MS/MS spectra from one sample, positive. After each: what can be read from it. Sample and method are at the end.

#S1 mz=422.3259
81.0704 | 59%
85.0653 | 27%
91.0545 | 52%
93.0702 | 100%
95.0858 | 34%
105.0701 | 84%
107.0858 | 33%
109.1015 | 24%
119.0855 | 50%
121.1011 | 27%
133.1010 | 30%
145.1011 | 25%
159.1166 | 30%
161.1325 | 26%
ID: Composition C25H44NO4+; not identified further. Likely class: Prenol lipids. Confidence 0.99. Collision energy 27.5.
Peak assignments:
161.1325 = C12H17+
159.1166 = C12H15+
145.1011 = C11H13+
133.1010 = C10H13+
121.1011 = C9H13+
119.0855 = C9H11+
109.1015 = C8H13+
107.0858 = C8H11+
105.0701 = C8H9+
95.0858 = C7H11+
93.0702 = C7H9+
91.0545 = C7H7+
85.0653 = C5H9O+
81.0704 = C6H9+

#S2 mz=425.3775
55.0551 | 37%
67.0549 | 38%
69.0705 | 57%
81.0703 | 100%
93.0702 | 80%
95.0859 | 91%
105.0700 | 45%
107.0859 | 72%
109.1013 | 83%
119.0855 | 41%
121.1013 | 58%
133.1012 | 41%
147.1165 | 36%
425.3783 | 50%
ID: Composition C30H49O+; not identified further. Confidence 1.00. Collision energy 27.5.
Peak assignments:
425.3783 = precursor
147.1165 = C11H15+
133.1012 = C10H13+
121.1013 = C9H13+
119.0855 = C9H11+
109.1013 = C8H13+
107.0859 = C8H11+
105.0700 = C8H9+
95.0859 = C7H11+
93.0702 = C7H9+
81.0703 = C6H9+
69.0705 = C5H9+
67.0549 = C5H7+
55.0551 = C4H7+

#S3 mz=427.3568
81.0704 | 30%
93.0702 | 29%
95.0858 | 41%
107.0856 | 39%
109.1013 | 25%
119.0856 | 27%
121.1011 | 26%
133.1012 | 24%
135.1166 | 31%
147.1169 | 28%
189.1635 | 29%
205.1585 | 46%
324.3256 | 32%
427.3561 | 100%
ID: Composition C29H47O2+; not identified further. Likely class: Prenol lipids. Confidence 1.00. Collision energy 27.5.
Peak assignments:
427.3561 = precursor
205.1585 = C14H21O+
189.1635 = C14H21+
147.1169 = C11H15+
135.1166 = C10H15+
133.1012 = C10H13+
121.1011 = C9H13+
119.0856 = C9H11+
109.1013 = C8H13+
107.0856 = C8H11+
95.0858 = C7H11+
93.0702 = C7H9+
81.0704 = C6H9+

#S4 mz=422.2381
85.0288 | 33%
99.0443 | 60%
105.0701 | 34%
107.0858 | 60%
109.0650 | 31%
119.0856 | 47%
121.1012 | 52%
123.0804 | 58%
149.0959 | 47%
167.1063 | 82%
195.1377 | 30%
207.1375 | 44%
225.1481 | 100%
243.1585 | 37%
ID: Composition C19H36NO9+; not identified further. Confidence 0.99. Collision energy 27.5.
Peak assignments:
243.1585 = C13H23O4+
225.1481 = C13H21O3+
207.1375 = C13H19O2+
195.1377 = C12H19O2+
167.1063 = C10H15O2+
149.0959 = C10H13O+
123.0804 = C8H11O+
121.1012 = C9H13+
119.0856 = C9H11+
109.0650 = C7H9O+
107.0858 = C8H11+
105.0701 = C8H9+
99.0443 = C5H7O2+
85.0288 = C4H5O2+

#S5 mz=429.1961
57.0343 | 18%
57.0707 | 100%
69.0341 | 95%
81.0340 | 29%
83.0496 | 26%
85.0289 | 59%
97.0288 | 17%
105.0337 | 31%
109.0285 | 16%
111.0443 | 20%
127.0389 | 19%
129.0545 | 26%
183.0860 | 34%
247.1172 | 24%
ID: Likely formula C17H32O12 ([M+H]+, ion C17H33O12+). Confidence 0.99. Collision energy 27.5.
Peak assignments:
247.1172 = C11H19O6+
183.0860 = C6H15O6+
129.0545 = C6H9O3+
127.0389 = C6H7O3+
111.0443 = C6H7O2+
109.0285 = C6H5O2+
105.0337 = C7H5O+
97.0288 = C5H5O2+
85.0289 = C4H5O2+
83.0496 = C5H7O+
81.0340 = C5H5O+
69.0341 = C4H5O+
57.0707 = C4H9+
57.0343 = C3H5O+

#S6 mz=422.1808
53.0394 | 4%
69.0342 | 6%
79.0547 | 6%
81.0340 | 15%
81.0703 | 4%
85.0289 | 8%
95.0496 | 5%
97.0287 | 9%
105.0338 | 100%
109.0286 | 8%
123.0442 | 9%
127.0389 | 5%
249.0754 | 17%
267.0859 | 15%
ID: Likely formula C21H24O8 ([M+NH4]+, ion C21H28NO8+). Confidence 0.99. Collision energy 27.5.
Peak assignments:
267.0859 = C13H15O6+
249.0754 = C13H13O5+
127.0389 = C6H7O3+
123.0442 = C7H7O2+
109.0286 = C6H5O2+
105.0338 = C7H5O+
97.0287 = C5H5O2+
95.0496 = C6H7O+
85.0289 = C4H5O2+
81.0703 = C6H9+
81.0340 = C5H5O+
79.0547 = C6H7+
69.0342 = C4H5O+
53.0394 = C4H5+
Ranked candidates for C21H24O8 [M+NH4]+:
O=C(OCC1OC(OCCc2ccc(O)cc2)C(O)C(O)C1O)c1ccccc1: 0.21
O=C(OCC1OC(Oc2ccc(CCO)cc2)C(O)C(O)C1O)c1ccccc1 (in silico): 0.05
something else: 0.74

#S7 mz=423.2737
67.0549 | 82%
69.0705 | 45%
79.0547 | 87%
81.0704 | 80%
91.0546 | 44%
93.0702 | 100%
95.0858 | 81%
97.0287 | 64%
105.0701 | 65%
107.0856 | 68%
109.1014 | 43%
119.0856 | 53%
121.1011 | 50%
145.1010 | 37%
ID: Composition C24H39O6+; not identified further. Confidence 0.99. Collision energy 27.5.
Peak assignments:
145.1010 = C11H13+
121.1011 = C9H13+
119.0856 = C9H11+
109.1014 = C8H13+
107.0856 = C8H11+
105.0701 = C8H9+
97.0287 = C5H5O2+
95.0858 = C7H11+
93.0702 = C7H9+
91.0546 = C7H7+
81.0704 = C6H9+
79.0547 = C6H7+
69.0705 = C5H9+
67.0549 = C5H7+

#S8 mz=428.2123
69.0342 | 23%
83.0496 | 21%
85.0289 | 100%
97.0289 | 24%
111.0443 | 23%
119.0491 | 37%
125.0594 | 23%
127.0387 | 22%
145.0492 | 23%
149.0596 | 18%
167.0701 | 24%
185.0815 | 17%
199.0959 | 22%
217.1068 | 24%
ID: Likely formula C17H30O11 ([M+NH4]+, ion C17H34NO11+). Confidence 0.96. Collision energy 27.5.
Peak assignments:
217.1068 = C10H17O5+
199.0959 = C10H15O4+
185.0815 = C9H13O4+
167.0701 = C9H11O3+
149.0596 = C9H9O2+
145.0492 = C6H9O4+
127.0387 = C6H7O3+
125.0594 = C7H9O2+
119.0491 = C8H7O+
111.0443 = C6H7O2+
97.0289 = C5H5O2+
85.0289 = C4H5O2+
83.0496 = C5H7O+
69.0342 = C4H5O+

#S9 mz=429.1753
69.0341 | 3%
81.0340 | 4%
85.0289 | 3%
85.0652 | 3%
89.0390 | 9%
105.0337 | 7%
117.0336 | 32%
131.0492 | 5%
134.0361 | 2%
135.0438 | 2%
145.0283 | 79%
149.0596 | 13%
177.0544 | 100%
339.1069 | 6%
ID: Likely formula C20H28O10 ([M+H]+, ion C20H29O10+). Confidence 0.99. Collision energy 27.5.
Peak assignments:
339.1069 = C16H19O8+ (loss of C4H10O2)
177.0544 = C10H9O3+
149.0596 = C9H9O2+
145.0283 = C9H5O2+
131.0492 = C9H7O+
117.0336 = C8H5O+
105.0337 = C7H5O+
89.0390 = C7H5+

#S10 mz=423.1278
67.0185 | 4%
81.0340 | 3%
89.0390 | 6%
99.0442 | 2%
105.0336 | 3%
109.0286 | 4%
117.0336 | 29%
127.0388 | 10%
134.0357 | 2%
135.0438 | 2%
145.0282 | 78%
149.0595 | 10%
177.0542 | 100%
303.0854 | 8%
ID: Composition C20H23O10+; not identified further. Likely class: Cinnamic acids and derivatives. Confidence 0.98. Collision energy 27.5.
Peak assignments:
177.0542 = C10H9O3+
149.0595 = C9H9O2+
145.0282 = C9H5O2+
127.0388 = C6H7O3+
117.0336 = C8H5O+
89.0390 = C7H5+
67.0185 = C4H3O+

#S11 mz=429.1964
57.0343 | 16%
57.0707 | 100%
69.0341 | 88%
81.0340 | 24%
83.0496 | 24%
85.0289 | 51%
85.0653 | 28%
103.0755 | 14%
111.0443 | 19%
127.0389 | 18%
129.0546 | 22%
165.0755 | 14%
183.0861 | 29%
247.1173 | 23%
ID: Likely formula C17H32O12 ([M+H]+, ion C17H33O12+). Confidence 0.99. Collision energy 27.5.
Peak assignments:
247.1173 = C11H19O6+
183.0861 = C6H15O6+
165.0755 = C6H13O5+
129.0546 = C6H9O3+
127.0389 = C6H7O3+
111.0443 = C6H7O2+
103.0755 = C5H11O2+
85.0653 = C5H9O+
85.0289 = C4H5O2+
83.0496 = C5H7O+
81.0340 = C5H5O+
69.0341 = C4H5O+
57.0707 = C4H9+
57.0343 = C3H5O+

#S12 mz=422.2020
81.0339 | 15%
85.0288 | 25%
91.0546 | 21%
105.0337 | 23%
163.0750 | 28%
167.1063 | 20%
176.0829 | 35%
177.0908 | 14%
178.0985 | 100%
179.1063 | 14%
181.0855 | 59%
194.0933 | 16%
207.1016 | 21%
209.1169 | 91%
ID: Best formula C18H28O10 as [M+NH4]+; not identified further. Collision energy 27.5.
Peak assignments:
209.1169 = C12H17O3+
207.1016 = C12H15O3+
194.0933 = C11H14O3+•
181.0855 = C10H13O3+
179.1063 = C11H15O2+
178.0985 = C11H14O2+•
177.0908 = C11H13O2+
176.0829 = C11H12O2+•
167.1063 = C10H15O2+
163.0750 = C10H11O2+
105.0337 = C7H5O+
91.0546 = C7H7+
85.0288 = C4H5O2+
81.0339 = C5H5O+

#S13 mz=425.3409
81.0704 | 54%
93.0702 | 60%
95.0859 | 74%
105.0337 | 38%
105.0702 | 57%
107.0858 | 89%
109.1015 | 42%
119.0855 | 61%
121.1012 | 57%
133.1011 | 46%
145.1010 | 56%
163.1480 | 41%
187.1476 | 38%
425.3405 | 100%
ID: Composition C29H45O2+; not identified further. Likely class: Prenol lipids. Confidence 0.99. Collision energy 27.5.
Peak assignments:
425.3405 = precursor
187.1476 = C14H19+
163.1480 = C12H19+
145.1010 = C11H13+
133.1011 = C10H13+
121.1012 = C9H13+
119.0855 = C9H11+
109.1015 = C8H13+
107.0858 = C8H11+
105.0702 = C8H9+
105.0337 = C7H5O+
95.0859 = C7H11+
93.0702 = C7H9+
81.0704 = C6H9+

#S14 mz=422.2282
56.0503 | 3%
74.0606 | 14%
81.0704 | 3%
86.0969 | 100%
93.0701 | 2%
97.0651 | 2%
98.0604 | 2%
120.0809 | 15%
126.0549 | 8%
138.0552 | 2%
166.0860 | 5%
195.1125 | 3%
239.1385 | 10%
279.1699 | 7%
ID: Likely formula C21H31N3O6 ([M+H]+, ion C21H32N3O6+). Confidence 0.98. Collision energy 27.5.
Peak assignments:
279.1699 = C15H23N2O3+
239.1385 = C12H19N2O3+
166.0860 = C9H12NO2+
126.0549 = C6H8NO2+
120.0809 = C8H10N+
86.0969 = C5H12N+
74.0606 = C3H8NO+
Ranked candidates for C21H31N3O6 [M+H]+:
CC(=O)NC(C(=O)NC(CC(C)C)C(=O)NC(Cc1ccccc1)C(=O)O)C(C)O (in silico): 0.21
something else: 0.79

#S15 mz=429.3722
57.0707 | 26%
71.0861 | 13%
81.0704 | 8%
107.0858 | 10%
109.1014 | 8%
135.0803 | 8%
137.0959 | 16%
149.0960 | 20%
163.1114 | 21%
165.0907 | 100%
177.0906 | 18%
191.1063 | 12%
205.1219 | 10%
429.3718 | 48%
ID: Composition C29H49O2+; not identified further. Likely class: Prenol lipids. Confidence 0.98. Collision energy 27.5.
Peak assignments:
429.3718 = precursor
205.1219 = C13H17O2+
191.1063 = C12H15O2+
177.0906 = C11H13O2+
165.0907 = C10H13O2+
163.1114 = C11H15O+
149.0960 = C10H13O+
137.0959 = C9H13O+
135.0803 = C9H11O+
109.1014 = C8H13+
107.0858 = C8H11+
81.0704 = C6H9+
71.0861 = C5H11+
57.0707 = C4H9+
Ranked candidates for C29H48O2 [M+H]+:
Cc1c(C)c2c(c(C)c1O)CCC(C)(C=CCC(C)CCCC(C)CCCC(C)C)O2: 0.26
something else: 0.74

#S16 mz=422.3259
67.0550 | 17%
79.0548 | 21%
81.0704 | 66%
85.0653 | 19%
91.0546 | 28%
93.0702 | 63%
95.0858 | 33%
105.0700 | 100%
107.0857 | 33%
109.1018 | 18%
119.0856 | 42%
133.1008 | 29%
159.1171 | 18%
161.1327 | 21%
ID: Composition C25H44NO4+; not identified further. Likely class: Prenol lipids. Confidence 0.99. Collision energy 27.5.
Peak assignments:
161.1327 = C12H17+
159.1171 = C12H15+
133.1008 = C10H13+
119.0856 = C9H11+
109.1018 = C8H13+
107.0857 = C8H11+
105.0700 = C8H9+
95.0858 = C7H11+
93.0702 = C7H9+
91.0546 = C7H7+
85.0653 = C5H9O+
81.0704 = C6H9+
79.0548 = C6H7+
67.0550 = C5H7+

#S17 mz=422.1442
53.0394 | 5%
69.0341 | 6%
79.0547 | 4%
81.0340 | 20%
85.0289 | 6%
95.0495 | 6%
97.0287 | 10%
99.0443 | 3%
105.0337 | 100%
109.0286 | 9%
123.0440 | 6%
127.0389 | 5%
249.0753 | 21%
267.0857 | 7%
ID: Likely formula C20H20O9 ([M+NH4]+, ion C20H24NO9+). Confidence 0.96. Collision energy 27.5.
Peak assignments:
267.0857 = C13H15O6+
249.0753 = C13H13O5+
127.0389 = C6H7O3+
123.0440 = C7H7O2+
109.0286 = C6H5O2+
105.0337 = C7H5O+
97.0287 = C5H5O2+
95.0495 = C6H7O+
85.0289 = C4H5O2+
81.0340 = C5H5O+
79.0547 = C6H7+
69.0341 = C4H5O+
53.0394 = C4H5+

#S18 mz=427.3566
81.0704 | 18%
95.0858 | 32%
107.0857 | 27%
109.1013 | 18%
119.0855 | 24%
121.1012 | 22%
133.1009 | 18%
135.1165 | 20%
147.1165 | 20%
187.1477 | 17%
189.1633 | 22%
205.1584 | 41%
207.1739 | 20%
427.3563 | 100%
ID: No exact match. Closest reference: a known compound, CC(=CCCC(C)C1CCC2(C)C3=CCC4C(C)(C)C(=O)CCC4(C)C3CCC12C)C(=O)O ([M+H]+ 455.3520), shifted by -27.9949 (-CO). 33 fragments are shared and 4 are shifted. Ion C29H47O2+, neutral C29H46O2. The link is tentative. Collision energy 27.5.
Peak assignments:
427.3563 = precursor
207.1739 = C14H23O+
205.1584 = C14H21O+
189.1633 = C14H21+
187.1477 = C14H19+
147.1165 = C11H15+
135.1165 = C10H15+
133.1009 = C10H13+
121.1012 = C9H13+
119.0855 = C9H11+
109.1013 = C8H13+
107.0857 = C8H11+
95.0858 = C7H11+
81.0704 = C6H9+

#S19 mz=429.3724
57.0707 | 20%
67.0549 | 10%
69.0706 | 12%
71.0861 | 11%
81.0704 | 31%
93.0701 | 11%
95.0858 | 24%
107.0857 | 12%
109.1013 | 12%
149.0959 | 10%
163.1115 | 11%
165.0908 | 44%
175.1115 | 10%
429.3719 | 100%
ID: Likely formula C29H48O2 ([M+H]+, ion C29H49O2+). Confidence 0.93. Collision energy 27.5.
Peak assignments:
429.3719 = precursor
175.1115 = C12H15O+
165.0908 = C10H13O2+
163.1115 = C11H15O+
149.0959 = C10H13O+
109.1013 = C8H13+
107.0857 = C8H11+
95.0858 = C7H11+
93.0701 = C7H9+
81.0704 = C6H9+
71.0861 = C5H11+
69.0706 = C5H9+
67.0549 = C5H7+
57.0707 = C4H9+
Ranked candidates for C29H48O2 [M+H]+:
CCC(CCC(C)C1CCC2C3C(=O)C=C4CC(O)CCC4(C)C3CCC12C)C(C)C: 0.46
Stigmastane-3,6-dione, CCC(CCC(C)C1CCC2C3CC(=O)C4CC(=O)CCC4(C)C3CCC12C)C(C)C: 0.08
CCC(CCC(C)C1CCC2C3C(C=O)=C4CC(O)CCC4(C)C3CCC12C)C(C)C: 0.04
CCC(CCC(C)C1CCC2C3C(=O)C(=O)C4CCCCC4(C)C3CCC12C)C(C)C: 0.03
something else: 0.39

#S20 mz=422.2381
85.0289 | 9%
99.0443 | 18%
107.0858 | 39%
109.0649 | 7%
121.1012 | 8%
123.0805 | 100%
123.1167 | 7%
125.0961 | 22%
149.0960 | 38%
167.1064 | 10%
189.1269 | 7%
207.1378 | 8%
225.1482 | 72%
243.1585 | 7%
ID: Likely formula C19H32O9 ([M+NH4]+, ion C19H36NO9+). Confidence 0.98. Collision energy 27.5.
Peak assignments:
243.1585 = C13H23O4+
225.1482 = C13H21O3+
207.1378 = C13H19O2+
189.1269 = C13H17O+
167.1064 = C10H15O2+
149.0960 = C10H13O+
125.0961 = C8H13O+
123.1167 = C9H15+
123.0805 = C8H11O+
121.1012 = C9H13+
109.0649 = C7H9O+
107.0858 = C8H11+
99.0443 = C5H7O2+
85.0289 = C4H5O2+

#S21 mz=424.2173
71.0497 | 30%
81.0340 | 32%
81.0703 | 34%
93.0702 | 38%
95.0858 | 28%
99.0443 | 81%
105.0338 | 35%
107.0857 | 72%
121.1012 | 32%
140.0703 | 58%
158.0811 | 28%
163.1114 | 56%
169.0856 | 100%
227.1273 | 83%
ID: Composition C18H34NO10+; not identified further. Confidence 1.00. Collision energy 27.5.
Peak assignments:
227.1273 = C12H19O4+
169.0856 = C9H13O3+
163.1114 = C11H15O+
158.0811 = C7H12NO3+
121.1012 = C9H13+
107.0857 = C8H11+
105.0338 = C7H5O+
99.0443 = C5H7O2+
95.0858 = C7H11+
93.0702 = C7H9+
81.0703 = C6H9+
81.0340 = C5H5O+
71.0497 = C4H7O+

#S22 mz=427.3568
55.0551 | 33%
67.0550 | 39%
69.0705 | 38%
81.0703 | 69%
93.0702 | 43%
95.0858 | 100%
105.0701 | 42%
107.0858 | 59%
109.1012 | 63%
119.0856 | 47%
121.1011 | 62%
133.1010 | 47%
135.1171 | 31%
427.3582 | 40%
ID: Composition C29H47O2+; not identified further. Confidence 0.97. Collision energy 27.5.
Peak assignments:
427.3582 = precursor
135.1171 = C10H15+
133.1010 = C10H13+
121.1011 = C9H13+
119.0856 = C9H11+
109.1012 = C8H13+
107.0858 = C8H11+
105.0701 = C8H9+
95.0858 = C7H11+
93.0702 = C7H9+
81.0703 = C6H9+
69.0705 = C5H9+
67.0550 = C5H7+
55.0551 = C4H7+

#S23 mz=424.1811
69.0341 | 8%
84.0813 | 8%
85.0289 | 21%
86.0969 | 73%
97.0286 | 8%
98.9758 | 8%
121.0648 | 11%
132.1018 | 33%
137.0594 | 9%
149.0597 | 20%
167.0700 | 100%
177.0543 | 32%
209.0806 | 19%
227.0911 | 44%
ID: Composition C17H30NO11+; not identified further. Confidence 1.00. Collision energy 27.5.
Peak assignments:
227.0911 = C11H15O5+
209.0806 = C11H13O4+
177.0543 = C10H9O3+
167.0700 = C9H11O3+
149.0597 = C9H9O2+
137.0594 = C8H9O2+
121.0648 = C8H9O+
97.0286 = C5H5O2+
85.0289 = C4H5O2+
69.0341 = C4H5O+

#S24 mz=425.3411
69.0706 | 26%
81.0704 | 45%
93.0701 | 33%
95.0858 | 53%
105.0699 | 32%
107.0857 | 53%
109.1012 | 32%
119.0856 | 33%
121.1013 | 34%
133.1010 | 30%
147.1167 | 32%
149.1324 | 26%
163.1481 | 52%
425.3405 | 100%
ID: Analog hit: methyl betulonate | C=C(C)C1CCC2(C(=O)OC)CCC3(C)C(CCC4C5(C)CCC(=O)C(C)(C)C5CCC43C)C12 | [M+H-H2O]+ | delta -26.0157 | -C2H2. 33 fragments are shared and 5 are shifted. Ion formula C29H45O2+. Treat the relationship as a lead only. Collision energy 27.5.
Peak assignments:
425.3405 = precursor
163.1481 = C12H19+
149.1324 = C11H17+
147.1167 = C11H15+
133.1010 = C10H13+
121.1013 = C9H13+
119.0856 = C9H11+
109.1012 = C8H13+
107.0857 = C8H11+
105.0699 = C8H9+
95.0858 = C7H11+
93.0701 = C7H9+
81.0704 = C6H9+
69.0706 = C5H9+

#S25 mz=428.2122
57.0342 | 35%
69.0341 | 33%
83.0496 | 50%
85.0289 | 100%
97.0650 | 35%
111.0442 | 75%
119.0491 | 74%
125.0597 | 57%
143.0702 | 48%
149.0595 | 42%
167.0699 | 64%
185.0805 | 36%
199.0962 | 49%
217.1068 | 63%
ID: Likely formula C17H30O11 ([M+NH4]+, ion C17H34NO11+). Confidence 0.98. Collision energy 27.5.
Peak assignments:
217.1068 = C10H17O5+
199.0962 = C10H15O4+
185.0805 = C9H13O4+
167.0699 = C9H11O3+
149.0595 = C9H9O2+
143.0702 = C7H11O3+
125.0597 = C7H9O2+
119.0491 = C8H7O+
111.0442 = C6H7O2+
97.0650 = C6H9O+
85.0289 = C4H5O2+
83.0496 = C5H7O+
69.0341 = C4H5O+
57.0342 = C3H5O+

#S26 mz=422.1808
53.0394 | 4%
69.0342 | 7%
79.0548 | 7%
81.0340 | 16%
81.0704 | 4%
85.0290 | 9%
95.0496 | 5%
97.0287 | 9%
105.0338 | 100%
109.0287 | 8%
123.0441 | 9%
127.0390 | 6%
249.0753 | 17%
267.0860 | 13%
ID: Likely formula C21H24O8 ([M+NH4]+, ion C21H28NO8+). Confidence 0.99. Collision energy 27.5.
Peak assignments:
267.0860 = C13H15O6+
249.0753 = C13H13O5+
127.0390 = C6H7O3+
123.0441 = C7H7O2+
109.0287 = C6H5O2+
105.0338 = C7H5O+
97.0287 = C5H5O2+
95.0496 = C6H7O+
85.0290 = C4H5O2+
81.0704 = C6H9+
81.0340 = C5H5O+
79.0548 = C6H7+
69.0342 = C4H5O+
53.0394 = C4H5+
Ranked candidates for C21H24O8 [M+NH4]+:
O=C(OCC1OC(OCCc2ccc(O)cc2)C(O)C(O)C1O)c1ccccc1: 0.21
O=C(OCC1OC(Oc2ccc(CCO)cc2)C(O)C(O)C1O)c1ccccc1 (in silico): 0.05
something else: 0.74

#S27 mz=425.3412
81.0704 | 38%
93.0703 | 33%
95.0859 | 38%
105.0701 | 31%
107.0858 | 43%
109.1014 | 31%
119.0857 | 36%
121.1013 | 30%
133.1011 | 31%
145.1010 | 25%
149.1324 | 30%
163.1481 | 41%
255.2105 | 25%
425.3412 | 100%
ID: Composition C29H45O2+; not identified further. Likely class: Prenol lipids. Confidence 0.99. Collision energy 27.5.
Peak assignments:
425.3412 = precursor
255.2105 = C19H27+
163.1481 = C12H19+
149.1324 = C11H17+
145.1010 = C11H13+
133.1011 = C10H13+
121.1013 = C9H13+
119.0857 = C9H11+
109.1014 = C8H13+
107.0858 = C8H11+
105.0701 = C8H9+
95.0859 = C7H11+
93.0703 = C7H9+
81.0704 = C6H9+

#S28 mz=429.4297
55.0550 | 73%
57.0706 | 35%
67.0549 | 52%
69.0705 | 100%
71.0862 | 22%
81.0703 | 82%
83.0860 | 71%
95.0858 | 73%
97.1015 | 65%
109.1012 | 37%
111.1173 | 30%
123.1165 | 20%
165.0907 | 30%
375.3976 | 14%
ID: Likely formula C27H56O3 ([M+H]+, ion C27H57O3+). Likely class: Fatty Acyls. Confidence 0.98. Collision energy 27.5.
Peak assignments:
375.3976 = C27H51+ (loss of 3 H2O)
123.1165 = C9H15+
111.1173 = C8H15+
109.1012 = C8H13+
97.1015 = C7H13+
95.0858 = C7H11+
83.0860 = C6H11+
81.0703 = C6H9+
71.0862 = C5H11+
69.0705 = C5H9+
67.0549 = C5H7+
57.0706 = C4H9+
55.0550 = C4H7+

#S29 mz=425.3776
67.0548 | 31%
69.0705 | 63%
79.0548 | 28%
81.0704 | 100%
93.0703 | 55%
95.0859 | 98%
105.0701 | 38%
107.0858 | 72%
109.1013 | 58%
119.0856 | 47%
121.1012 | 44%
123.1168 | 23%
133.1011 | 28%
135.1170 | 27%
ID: Composition C30H49O+; not identified further. Confidence 1.00. Collision energy 27.5.
Peak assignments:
135.1170 = C10H15+
133.1011 = C10H13+
123.1168 = C9H15+
121.1012 = C9H13+
119.0856 = C9H11+
109.1013 = C8H13+
107.0858 = C8H11+
105.0701 = C8H9+
95.0859 = C7H11+
93.0703 = C7H9+
81.0704 = C6H9+
79.0548 = C6H7+
69.0705 = C5H9+
67.0548 = C5H7+

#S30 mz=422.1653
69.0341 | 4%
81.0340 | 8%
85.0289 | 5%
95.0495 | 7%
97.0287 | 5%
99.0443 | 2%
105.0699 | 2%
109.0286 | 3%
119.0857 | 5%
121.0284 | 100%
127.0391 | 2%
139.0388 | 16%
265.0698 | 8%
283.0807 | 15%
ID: Likely formula C17H24O11 ([M+NH4]+, ion C17H28NO11+). Likely class: Fatty Acyls. Confidence 0.93. Collision energy 27.5.
Peak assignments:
139.0388 = C7H7O3+
121.0284 = C7H5O2+
119.0857 = C9H11+
97.0287 = C5H5O2+
95.0495 = C6H7O+
85.0289 = C4H5O2+
81.0340 = C5H5O+
Ranked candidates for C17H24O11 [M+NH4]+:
O=C(OCC1OC(OCC(O)C(O)CO)C(O)C(O)C1O)c1ccc(O)cc1 (in silico): 0.12
something else: 0.88

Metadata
Study organism: Prunus persica
Acquired on: Q Exactive
Project: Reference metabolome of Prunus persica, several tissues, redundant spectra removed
